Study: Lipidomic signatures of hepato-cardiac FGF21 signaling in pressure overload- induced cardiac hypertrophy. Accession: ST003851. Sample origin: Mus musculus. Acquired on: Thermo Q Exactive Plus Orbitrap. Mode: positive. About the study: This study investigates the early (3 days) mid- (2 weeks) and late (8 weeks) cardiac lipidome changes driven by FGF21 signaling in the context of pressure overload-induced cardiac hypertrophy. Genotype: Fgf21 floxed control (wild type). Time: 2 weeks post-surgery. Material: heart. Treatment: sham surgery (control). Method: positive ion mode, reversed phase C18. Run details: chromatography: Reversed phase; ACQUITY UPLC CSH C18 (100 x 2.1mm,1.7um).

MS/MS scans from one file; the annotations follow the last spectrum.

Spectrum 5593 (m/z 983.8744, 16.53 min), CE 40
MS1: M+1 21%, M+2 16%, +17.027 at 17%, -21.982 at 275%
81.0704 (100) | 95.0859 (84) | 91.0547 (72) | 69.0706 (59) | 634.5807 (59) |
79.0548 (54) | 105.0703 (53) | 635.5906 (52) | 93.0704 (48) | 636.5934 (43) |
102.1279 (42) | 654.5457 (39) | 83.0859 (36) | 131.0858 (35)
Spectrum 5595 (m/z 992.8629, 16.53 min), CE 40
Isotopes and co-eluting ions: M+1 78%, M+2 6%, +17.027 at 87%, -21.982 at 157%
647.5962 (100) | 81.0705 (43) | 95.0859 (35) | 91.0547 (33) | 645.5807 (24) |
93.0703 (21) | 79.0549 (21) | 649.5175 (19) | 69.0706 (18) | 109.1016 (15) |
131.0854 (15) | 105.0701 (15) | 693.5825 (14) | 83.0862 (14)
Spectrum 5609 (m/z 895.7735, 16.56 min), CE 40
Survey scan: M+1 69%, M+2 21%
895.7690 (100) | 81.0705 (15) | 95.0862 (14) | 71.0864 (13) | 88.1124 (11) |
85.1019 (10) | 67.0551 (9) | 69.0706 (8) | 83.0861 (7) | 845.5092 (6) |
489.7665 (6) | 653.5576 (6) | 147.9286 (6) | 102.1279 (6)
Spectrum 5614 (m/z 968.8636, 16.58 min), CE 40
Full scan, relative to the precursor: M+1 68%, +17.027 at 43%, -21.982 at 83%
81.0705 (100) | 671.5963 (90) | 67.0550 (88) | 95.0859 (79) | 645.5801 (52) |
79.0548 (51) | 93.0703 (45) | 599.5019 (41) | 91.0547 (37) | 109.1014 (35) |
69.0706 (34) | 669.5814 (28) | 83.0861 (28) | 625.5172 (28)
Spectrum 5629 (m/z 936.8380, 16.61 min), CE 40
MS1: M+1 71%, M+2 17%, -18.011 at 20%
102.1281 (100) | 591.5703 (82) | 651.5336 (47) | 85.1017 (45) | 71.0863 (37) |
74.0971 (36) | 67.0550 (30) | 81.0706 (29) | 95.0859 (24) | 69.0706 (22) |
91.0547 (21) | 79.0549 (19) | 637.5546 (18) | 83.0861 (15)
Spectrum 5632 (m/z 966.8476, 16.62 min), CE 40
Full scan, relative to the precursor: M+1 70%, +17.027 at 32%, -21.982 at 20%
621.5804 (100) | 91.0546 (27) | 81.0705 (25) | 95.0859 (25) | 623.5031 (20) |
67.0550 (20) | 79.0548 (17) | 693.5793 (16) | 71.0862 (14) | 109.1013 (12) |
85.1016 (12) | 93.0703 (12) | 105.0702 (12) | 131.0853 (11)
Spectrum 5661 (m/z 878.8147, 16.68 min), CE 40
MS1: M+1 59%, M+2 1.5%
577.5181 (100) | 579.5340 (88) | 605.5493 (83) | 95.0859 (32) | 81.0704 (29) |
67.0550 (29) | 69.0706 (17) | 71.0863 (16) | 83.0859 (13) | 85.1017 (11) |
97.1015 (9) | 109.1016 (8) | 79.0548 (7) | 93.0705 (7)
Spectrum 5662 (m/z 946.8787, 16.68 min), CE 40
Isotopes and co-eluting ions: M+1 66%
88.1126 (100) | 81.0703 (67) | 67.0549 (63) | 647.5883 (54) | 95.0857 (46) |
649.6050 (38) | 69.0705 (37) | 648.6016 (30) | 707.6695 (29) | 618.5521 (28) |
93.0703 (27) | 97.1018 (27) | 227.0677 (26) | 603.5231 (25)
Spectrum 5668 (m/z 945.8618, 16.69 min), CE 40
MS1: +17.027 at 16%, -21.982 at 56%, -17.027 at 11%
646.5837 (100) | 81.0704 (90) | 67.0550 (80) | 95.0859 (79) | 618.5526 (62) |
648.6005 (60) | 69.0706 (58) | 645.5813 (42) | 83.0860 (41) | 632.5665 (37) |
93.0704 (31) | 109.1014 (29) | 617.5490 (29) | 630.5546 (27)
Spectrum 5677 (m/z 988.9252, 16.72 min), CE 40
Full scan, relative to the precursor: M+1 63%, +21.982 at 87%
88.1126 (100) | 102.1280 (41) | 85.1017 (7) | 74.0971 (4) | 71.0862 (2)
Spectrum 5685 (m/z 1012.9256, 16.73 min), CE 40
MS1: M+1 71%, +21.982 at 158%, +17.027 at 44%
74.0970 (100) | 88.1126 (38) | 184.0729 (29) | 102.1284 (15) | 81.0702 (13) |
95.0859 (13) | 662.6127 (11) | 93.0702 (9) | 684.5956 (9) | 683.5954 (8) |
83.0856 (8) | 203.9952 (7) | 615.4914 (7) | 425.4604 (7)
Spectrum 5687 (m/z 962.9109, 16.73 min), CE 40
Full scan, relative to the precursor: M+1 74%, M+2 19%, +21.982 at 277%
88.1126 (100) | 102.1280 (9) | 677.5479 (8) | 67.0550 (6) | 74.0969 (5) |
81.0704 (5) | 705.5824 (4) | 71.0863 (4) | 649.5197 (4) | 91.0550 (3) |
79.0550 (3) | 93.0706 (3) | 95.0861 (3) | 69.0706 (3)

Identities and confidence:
5593 (983.8744): Ion formula C62H115N2O6+; adduct and structure open. Another ion of the same compound would help confirm this.
Peak assignments: 654.5457 = C42H72NO4+ | 636.5934 = C40H78NO4+ | 635.5906 = C43H75N2O+ | 634.5807 = C40H76NO4+ | 131.0858 = C10H11+ | 105.0703 = C8H9+ | 102.1279 = C6H16N+ | 95.0859 = C7H11+ | 93.0704 = C7H9+ | 91.0547 = C7H7+ | 83.0859 = C6H11+ | 81.0704 = C6H9+ | 79.0548 = C6H7+ | 69.0706 = C5H9+
5595 (992.8629): Ion C64H114NO6+, likely [M+NH4]+ of C64H110O6; structure open. Likely class: Glycerolipids.
Peak assignments: 693.5825 = C46H77O4+ | 649.5175 = C43H69O4+ | 647.5962 = C42H79O4+ | 645.5807 = C42H77O4+ | 131.0854 = C10H11+ | 109.1016 = C8H13+ | 105.0701 = C8H9+ | 95.0859 = C7H11+ | 93.0703 = C7H9+ | 91.0547 = C7H7+ | 83.0862 = C6H11+ | 81.0705 = C6H9+ | 79.0549 = C6H7+ | 69.0706 = C5H9+
5609 (895.7735): Best ion formula, uncertain: C56H104NaO6+.
Peak assignments: 895.7690 = C56H104NaO6+ (precursor) | 95.0862 = C7H11+ | 85.1019 = C6H13+ | 83.0861 = C6H11+ | 81.0705 = C6H9+ | 71.0864 = C5H11+ | 69.0706 = C5H9+ | 67.0551 = C5H7+
5614 (968.8636): [M+NH4]+ of TG 59:5, C62H110O6 (rule-based lipid annotation). Sum composition; the individual chains are not resolved.
Peak assignments: 671.5963 = C44H79O4+ | 669.5814 = C44H77O4+ | 645.5801 = C42H77O4+ | 625.5172 = C41H69O4+ | 599.5019 = C39H67O4+ | 109.1014 = C8H13+ | 95.0859 = C7H11+ | 93.0703 = C7H9+ | 91.0547 = C7H7+ | 83.0861 = C6H11+ | 81.0705 = C6H9+ | 79.0548 = C6H7+ | 69.0706 = C5H9+ | 67.0550 = C5H7+
5629 (936.8380): Ion formula C61H110NO5+; adduct and structure open.
Peak assignments: 651.5336 = C43H71O4+ | 637.5546 = C43H73O3+ | 591.5703 = C39H75O3+ | 95.0859 = C7H11+ | 91.0547 = C7H7+ | 85.1017 = C6H13+ | 83.0861 = C6H11+ | 81.0706 = C6H9+ | 79.0549 = C6H7+ | 71.0863 = C5H11+ | 69.0706 = C5H9+ | 67.0550 = C5H7+
5632 (966.8476): Level 3: TG 59:6 | C62H108O6 | [M+NH4]+. Only the total of carbons and double bonds is known.
Peak assignments: 693.5793 = C46H77O4+ | 623.5031 = C41H67O4+ | 621.5804 = C40H77O4+ | 131.0853 = C10H11+ | 109.1013 = C8H13+ | 105.0702 = C8H9+ | 95.0859 = C7H11+ | 93.0703 = C7H9+ | 91.0546 = C7H7+ | 85.1016 = C6H13+ | 81.0705 = C6H9+ | 79.0548 = C6H7+ | 71.0862 = C5H11+ | 67.0550 = C5H7+
5661 (878.8147): Level 3: TG 52:1 | C55H104O6 | [M+NH4]+. Only the total of carbons and double bonds is known.
Peak assignments: 605.5493 = C39H73O4+ | 579.5340 = C37H71O4+ | 577.5181 = C37H69O4+ | 109.1016 = C8H13+ | 97.1015 = C7H13+ | 95.0859 = C7H11+ | 93.0705 = C7H9+ | 85.1017 = C6H13+ | 83.0859 = C6H11+ | 81.0704 = C6H9+ | 79.0548 = C6H7+ | 71.0863 = C5H11+ | 69.0706 = C5H9+ | 67.0550 = C5H7+
5662 (946.8787): Ion formula C60H116NO6+; adduct and structure open.
Peak assignments: 647.5883 = C41H77NO4+• | 603.5231 = C38H69NO4+• | 97.1018 = C7H13+ | 95.0857 = C7H11+ | 93.0703 = C7H9+ | 81.0703 = C6H9+ | 69.0705 = C5H9+ | 67.0549 = C5H7+
5668 (945.8618): Ion formula C59H113N2O6+; adduct and structure open. Another ion of the same compound would help confirm this.
Peak assignments: 632.5665 = C40H74NO4+ | 109.1014 = C8H13+ | 95.0859 = C7H11+ | 93.0704 = C7H9+ | 83.0860 = C6H11+ | 81.0704 = C6H9+ | 69.0706 = C5H9+ | 67.0550 = C5H7+
5677 (988.9252): Ion formula C63H122NO6+; adduct and structure open.
Peak assignments: 85.1017 = C6H13+
5685 (1012.9256): Ion formula C65H122NO6+; adduct and structure open.
Peak assignments: 684.5956 = C44H78NO4+ | 683.5954 = C45H79O4+ | 662.6127 = C42H80NO4+ | 184.0729 = C9H12O4+• | 95.0859 = C7H11+ | 93.0702 = C7H9+ | 83.0856 = C6H11+ | 81.0702 = C6H9+
5687 (962.9109): Ion formula C61H120NO6+; adduct and structure open. Likely class: Glycerolipids.
Peak assignments: 81.0704 = C6H9+ | 67.0550 = C5H7+
